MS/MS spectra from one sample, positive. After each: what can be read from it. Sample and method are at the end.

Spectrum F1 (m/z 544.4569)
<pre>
57.0701;50 <C4H9+>
69.8930;13
71.0855;23 <C5H11+>
74.9498;15
85.1013;20 <C6H13+>
127.1113;25 <C8H15O+>
136.0616;25
155.1427;18 <C10H19O+>
355.2830;100 <C21H39O4+>
383.3149;62 <C23H43O4+>
</pre>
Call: Ion C31H62NO6+, likely [M+NH4]+ of C31H58O6; structure open. Confidence 0.95. Observed at 4.2 min. CE 40.

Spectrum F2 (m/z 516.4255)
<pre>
57.0700;60 <C4H9+>
109.1011;8 <C8H13+>
127.1120;23 <C8H15O+>
250.2100;7
327.2523;51 <C19H35O4+>
355.2829;100 <C21H39O4+>
431.2222;6
437.7342;6
</pre>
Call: Composition C29H58NO6+; not identified further. Class: Glycerolipids. Confidence 1.00. Observed at 4.2 min. CE 40.

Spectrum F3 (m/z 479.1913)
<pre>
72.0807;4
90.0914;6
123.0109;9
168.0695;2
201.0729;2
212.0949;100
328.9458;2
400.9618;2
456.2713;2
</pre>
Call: Unknown. Observed at 4.2 min. CE 40.

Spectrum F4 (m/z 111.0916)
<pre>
55.0544;7 <C4H7+ (C2H4N2 lost)>
69.0338;2
69.0698;18 <C5H9+ (CH2N2 lost)>
70.0651;18 <C4H8N+ (C2H3N lost)>
83.0491;3
83.0604;5 <C4H7N2+ (C2H4 lost)>
91.0546;3
93.0697;5
111.0916;100 <precursor>
</pre>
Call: Composition C6H11N2+; not identified further. Confidence 1.00. Observed at 4.3 min. CE 40.

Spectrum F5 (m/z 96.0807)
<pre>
68.0494;4 <C4H6N+ (C2H4 lost)>
79.0543;10 <C6H7+ (NH3 lost)>
80.0494;4 <C5H6N+ (CH4 lost)>
81.0573;15
96.0807;100 <precursor>
</pre>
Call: Ion C6H10N+, likely [M+H]+ of C6H9N; structure open. Confidence 0.94. Observed at 4.3 min. CE 40.
Possible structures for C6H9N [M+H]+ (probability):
2,5-Dimethyl-1H-pyrrole, Cc1ccc(C)[nH]1 15%
2,4-dimethyl-1H-pyrrole, Cc1c[nH]c(C)c1 6%
2,3-dimethyl-1H-pyrrole, Cc1cc[nH]c1C 5%
3,4-dimethyl-1H-pyrrole, Cc1c[nH]cc1C 3%
other 71%

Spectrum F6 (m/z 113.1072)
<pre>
53.0389;2
56.9167;2
58.0654;2
67.0541;3
70.0650;75 <C4H8N+ (C2H5N lost)>
79.0545;4
81.0573;4
96.0806;100 <C6H10N+ (NH3 lost)>
113.1071;63 <precursor>
</pre>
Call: Composition C6H13N2+; not identified further. Confidence 1.00. Observed at 4.3 min. CE 40.

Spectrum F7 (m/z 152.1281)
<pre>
59.0492;100 <C3H7O+ (C3H11NO2 lost)>
73.0647;78 <C4H9O+ (C2H9NO2 lost)>
87.9737;6
89.0596;27 <C4H9O2+ (C2H9NO lost)>
117.0906;16 <C6H13O2+ (H2O + NH3 lost)>
135.1015;34 <C6H15O3+ (NH3 lost)>
</pre>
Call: Ion C6H18NO3+, likely [M+NH4]+ of C6H14O3; structure open. Class: Organooxygen compounds. Confidence 0.96. Observed at 4.3 min. CE 40.

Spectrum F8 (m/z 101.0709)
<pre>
53.0210;3
55.0544;18
59.0604;100 <C2H7N2+ (C2H2O lost)>
71.0490;18
83.0490;11
101.0712;9 <precursor>
</pre>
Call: Ion C4H9N2O+, likely [M+H]+ of C4H8N2O; structure open. Confidence 0.96. Observed at 4.3 min. CE 40.

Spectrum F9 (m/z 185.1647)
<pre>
69.0701;20 <C5H9+>
70.0652;19 <C4H8N+>
72.0807;71 <C4H10N+>
83.0853;16 <C6H11+>
96.0806;13 <C6H10N+ (C4H11NO lost)>
97.0760;20 <C5H9N2+ (C5H12O lost)>
98.0964;16 <C6H12N+ (C4H9NO lost)>
109.1017;15 <C8H13+ (C2H8N2O lost)>
112.0994;19
114.0913;84 <C6H12NO+ (C4H9N lost)>
121.1013;17 <C9H13+ (CH8N2O lost)>
125.1065;23 <C7H13N2+ (C3H8O lost)>
129.1107;19
141.1382;100 <C8H17N2+ (C2H4O lost)>
142.1226;13 <C8H16NO+ (C2H5N lost)>
149.1313;14
168.1389;22 <C10H18NO+ (NH3 lost)>
185.1650;45 <precursor>
</pre>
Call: Composition C10H21N2O+; not identified further. Confidence 0.95. Observed at 4.3 min. CE 40.

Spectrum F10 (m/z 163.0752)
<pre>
55.0542;8 <C4H7+>
57.0701;10
69.0338;3
71.9238;3
79.0540;6 <C6H7+ (C4H4O2 lost)>
81.0696;4
89.0595;18
95.0491;6 <C6H7O+ (C4H4O lost)>
101.0965;6
105.0334;100 <C7H5O+ (C3H6O lost)>
107.0854;4
117.0696;7 <C9H9+ (CH2O2 lost)>
133.0287;4
135.0439;7 <C8H7O2+ (C2H4 lost)>
145.0646;8 <C10H9O+ (H2O lost)>
163.0747;35 <precursor>
</pre>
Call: Ion C10H11O2+, likely [M+H]+ of C10H10O2; structure open. Confidence 0.91. Observed at 4.3 min. CE 40.
Possible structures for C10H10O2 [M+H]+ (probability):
Allyl benzoate, C=CCOC(=O)c1ccccc1 41%
Benzoylacetone, CC(=O)CC(=O)c1ccccc1 11%
2-hydroxy-1-phenylbut-3-en-1-one, C=CC(O)C(=O)c1ccccc1 4%
other 44%

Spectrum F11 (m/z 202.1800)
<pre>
57.0700;1
62.0601;15 <C2H8NO+>
81.0697;1 <C6H9+>
83.0856;1 <C6H11+>
84.0807;2 <C5H10N+ tetrahydropyridinium (piperidine type)>
85.0647;5 <C5H9O+>
88.0757;1 <C4H10NO+>
102.0912;51 <C5H12NO+>
123.1169;3 <C9H15+ (C2H9NO2 lost)>
146.1180;2 <C7H16NO2+ (C4H8 lost)>
184.1692;2
202.1799;100 <precursor>
</pre>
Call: Neutral formula C11H23NO2 ([M+H]+); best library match 4-Hydroxy-1-(2-hydroxyethyl)-2,2,6,6-tetramethylpiperidine, SMILES CC1(C)CC(O)CC(C)(C)N1CCO. Observed at 4.3 min. CE 40.

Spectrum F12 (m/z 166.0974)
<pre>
73.0647;5 <C4H9O+ (C4H3N3 lost)>
83.0602;4
84.0442;3
123.0789;3
123.0910;2
124.0868;100 <C6H10N3+ (C2H2O lost)>
125.0706;7 <C6H9N2O+ (C2H3N lost)>
148.0857;1
149.0705;6 <C8H9N2O+ (NH3 lost)>
166.0975;39 <precursor>
</pre>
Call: Composition C8H12N3O+; not identified further. Confidence 1.00. Observed at 4.3 min. CE 40.

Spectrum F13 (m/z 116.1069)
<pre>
55.0541;7 <C4H7+ (C2H7NO lost)>
59.9903;5
70.0651;20 <C4H8N+ (C2H6O lost)>
72.0807;56 <C4H10N+ (C2H4O lost)>
74.0964;20 <C4H12N+ (C2H2O lost)>
74.9274;5
81.0696;10 <C6H9+ (H2O + NH3 lost)>
88.0756;9 <C4H10NO+ (C2H4 lost)>
98.0964;100 <C6H12N+ (H2O lost)>
116.1068;78 <precursor>
</pre>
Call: Composition C6H14NO+; not identified further. Confidence 1.00. Observed at 4.3 min. CE 40.

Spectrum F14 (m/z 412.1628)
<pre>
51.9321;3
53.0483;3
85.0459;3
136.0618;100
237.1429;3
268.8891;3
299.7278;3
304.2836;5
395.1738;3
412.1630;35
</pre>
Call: Not annotated. Observed at 4.3 min. CE 40.

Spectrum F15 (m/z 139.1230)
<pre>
70.0652;2 <C4H8N+ (C4H7N lost)>
81.0698;1 <C6H9+ (C2H6N2 lost)>
84.0810;1 <C5H10N+ (C3H5N lost)>
98.0963;7 <C6H12N+ (C2H3N lost)>
110.0835;1
111.0916;7 <C6H11N2+ (C2H4 lost)>
116.0441;1
121.0392;1
122.0964;1 <C8H12N+ (NH3 lost)>
139.1228;100 <precursor>
</pre>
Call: Composition C8H15N2+; not identified further. Confidence 1.00. Observed at 4.3 min. CE 40.

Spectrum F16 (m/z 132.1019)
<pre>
70.0651;8 <C4H8N+ (C2H6O2 lost)>
72.0806;1
75.0359;1
84.0807;3 <C5H10N+ (CH4O2 lost)>
86.0962;2 <C5H12N+ (CH2O2 lost)>
88.0756;10 <C4H10NO+ (C2H4O lost)>
114.0913;23 <C6H12NO+ (H2O lost)>
132.1018;100 <precursor>
</pre>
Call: [M+H]+ of C6H13NO2. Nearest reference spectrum 4-(2-Hydroxyethyl)morpholine, OCCN1CCOCC1; the fit is partial, so an isomer is as likely. Observed at 4.3 min. CE 40.

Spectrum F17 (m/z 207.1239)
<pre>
56.9084;2
66.0340;4 <C4H4N+>
73.0648;2
73.9995;2
83.0603;31 <C4H7N2+>
84.0444;4 <C4H6NO+>
115.9639;8
124.0869;28 <C6H10N3+ (C4H5NO lost)>
125.0712;2
148.0869;34 <C8H10N3+ (C2H5NO lost)>
165.1134;100 <C8H13N4+ (C2H2O lost)>
166.0974;19 <C8H12N3O+ (C2H3N lost)>
184.0025;3
189.0963;2
198.9818;2
207.1235;41 <precursor>
</pre>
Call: Composition C10H15N4O+; not identified further. Confidence 0.95. Observed at 4.3 min. CE 40.

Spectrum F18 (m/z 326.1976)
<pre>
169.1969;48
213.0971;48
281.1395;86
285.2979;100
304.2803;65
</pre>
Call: Unassigned. Observed at 4.3 min. CE 40.

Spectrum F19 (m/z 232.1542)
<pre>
57.0337;4 <C3H5O+>
60.0810;8 <C3H10N+>
72.0808;12 <C4H10N+>
85.0283;100 <C4H5O2+>
103.9387;4
133.0607;9
173.0818;13
190.0968;5
232.1532;45 <precursor>
</pre>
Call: CAR 4:0, C11H21NO4, [M+H]+; acylcarnitine by its class-specific fragments. Observed at 4.3 min. CE 40.

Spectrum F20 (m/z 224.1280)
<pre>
58.0653;9 <C3H8N+>
60.0807;3 <C3H10N+>
77.0384;2 <C6H5+>
79.0542;15 <C6H7+>
91.0543;10 <C7H7+>
93.0698;42 <C7H9+>
95.0487;5 <C6H7O+>
98.0604;2 <C5H8NO+>
103.0541;2 <C8H7+>
119.0489;7 <C8H7O+>
121.0648;18 <C8H9O+>
149.0231;3
150.0267;7
165.0546;34 <C9H9O3+ (C3H9N lost)>
178.0573;3
191.7928;2
224.1277;100 <precursor>
</pre>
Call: Composition C12H18NO3+; not identified further. Confidence 1.00. Observed at 4.3 min. CE 40.
Possible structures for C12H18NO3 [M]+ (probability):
tyrosine betaine, C[N+](C)(C)C(Cc1ccc(O)cc1)C(=O)O 10%
C[N+](C)(C)CC(OC(=O)O)c1ccccc1 (in silico) 5%
other 85%

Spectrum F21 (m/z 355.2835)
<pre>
57.0700;84 <C4H9+>
67.0542;7 <C5H7+>
69.0701;4 <C5H9+>
71.0855;24 <C5H11+>
73.0466;4
81.0697;19 <C6H9+>
85.1011;16 <C6H13+>
90.0959;3
91.0573;6
95.0852;26 <C7H11+>
109.1007;10 <C8H13+>
127.1116;31 <C8H15O+>
155.1428;25 <C10H19O+>
224.0072;4
230.8876;10
285.0095;4
304.2836;6
355.2836;100 <precursor>
</pre>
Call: Composition C21H39O4+; not identified further. Possibly formed in the source. Confidence 0.98. Observed at 4.3 min. CE 40.

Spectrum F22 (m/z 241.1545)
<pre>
57.0700;3
58.0653;94 <C3H8N+>
67.0541;2
69.0698;2
79.0539;2
81.0699;24 <C6H9+>
84.0807;10 <C5H10N+>
95.0853;7 <C7H11+>
123.1167;25 <C9H15+>
125.1073;29 <C7H13N2+>
126.0912;3
140.1435;7 <C9H18N+>
171.1125;38 <C8H15N2O2+ (C4H6O lost)>
196.0966;2
241.1549;100 <precursor>
</pre>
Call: Composition C12H21N2O3+; not identified further. Confidence 0.93. Observed at 4.3 min. CE 40.

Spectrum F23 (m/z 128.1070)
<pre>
58.0653;6 <C3H8N+ (C4H6O lost)>
60.0445;22 <C2H6NO+ (C5H8 lost)>
69.0699;22 <C5H9+ (C2H5NO lost)>
98.9555;1
100.0755;4 <C5H10NO+ (C2H4 lost)>
128.1069;100 <precursor>
</pre>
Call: Composition C7H14NO+; not identified further. Confidence 1.00. Observed at 4.3 min. CE 40.

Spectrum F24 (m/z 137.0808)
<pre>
55.0543;9 <C4H7+ (CH6O4 lost)>
71.0491;100 <C4H7O+ (CH6O3 lost)>
81.0696;8
83.0491;36 <C5H7O+ (3 H2O lost)>
89.0596;11 <C4H9O2+ (CH4O2 lost)>
119.0701;24 <C5H11O3+ (H2O lost)>
120.0389;13
</pre>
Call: Composition C5H13O4+; not identified further. Confidence 1.00. Observed at 4.3 min. CE 40.

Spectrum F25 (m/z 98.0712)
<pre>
54.0340;15 <C3H4N+ (CH4N2 lost)>
56.0497;10 <C3H6N+ (CH2N2 lost)>
57.0447;13 <C2H5N2+ (C2H3N lost)>
70.0650;15
81.0447;32 <C4H5N2+ (NH3 lost)>
91.9718;5
98.0715;100 <precursor>
</pre>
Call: Composition C4H8N3+; not identified further. Confidence 1.00. Observed at 4.4 min. CE 40.

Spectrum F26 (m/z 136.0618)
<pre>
68.0992;1
94.0402;1 <C4H4N3+ (CH2N2 lost)>
119.0351;6 <C5H3N4+ (NH3 lost)>
136.0618;100 <precursor>
</pre>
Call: Composition C5H6N5+; not identified further. Confidence 1.00. Observed at 4.4 min. CE 40.

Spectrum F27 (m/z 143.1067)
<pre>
55.0545;62 <C4H7+ (C4H8O2 lost)>
59.0494;52 <C3H7O+ (C5H8O lost)>
83.0856;38 <C6H11+ (C2H4O2 lost)>
97.1011;100 <C7H13+ (CH2O2 lost)>
120.9891;19
125.0705;19
125.0962;24 <C8H13O+ (H2O lost)>
143.1067;54 <precursor>
</pre>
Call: Ion C8H15O2+, likely [M+H]+ of C8H14O2; structure open. Confidence 0.71. Observed at 4.4 min. CE 40.

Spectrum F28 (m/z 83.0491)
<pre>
53.0388;5 <C4H5+ (CH2O lost)>
55.0544;64 <C4H7+ (CO lost)>
72.9300;3
83.0490;100 <precursor>
</pre>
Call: Composition C5H7O+; not identified further. Confidence 0.98. Observed at 4.4 min. CE 40.
Possible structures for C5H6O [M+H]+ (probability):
1-methylcycloprop-2-ene-1-carbaldehyde, CC1(C=O)C=C1 11%
3-methylcyclopropene-1-carbaldehyde, CC1C=C1C=O 8%
2-Methylfuran, Cc1ccco1 3%
other 78%

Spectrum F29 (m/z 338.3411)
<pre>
55.0545;14 <C4H7+>
57.0703;16 <C4H9+>
69.0699;32 <C5H9+>
71.0856;11 <C5H11+>
81.0700;8 <C6H9+>
83.0855;22 <C6H11+>
95.0852;8 <C7H11+>
97.0646;7
97.1012;19 <C7H13+>
100.0757;11 <C5H10NO+>
107.0860;7 <C8H11+>
109.1012;11 <C8H13+>
111.1167;9 <C8H15+>
121.1013;11 <C9H13+>
135.1162;11 <C10H15+>
303.3050;13 <C22H39+ (H2O + NH3 lost)>
321.3158;27 <C22H41O+ (NH3 lost)>
338.3414;100 <precursor>
</pre>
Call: C22H43NO, seen as [M+H]+: FA 22:1 amide. The chain is known only by its carbons and double bonds. Observed at 4.4 min. CE 40.

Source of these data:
Instrument: Thermo Q Exactive HF-X Orbitrap
Sample metadata: method: data-dependent MS/MS, positive mode; run type: pooled QC; chromatography: HILIC; SeQuant ZIC- pHILIC (150 x 2.1mm,5um); material: Brain
Title: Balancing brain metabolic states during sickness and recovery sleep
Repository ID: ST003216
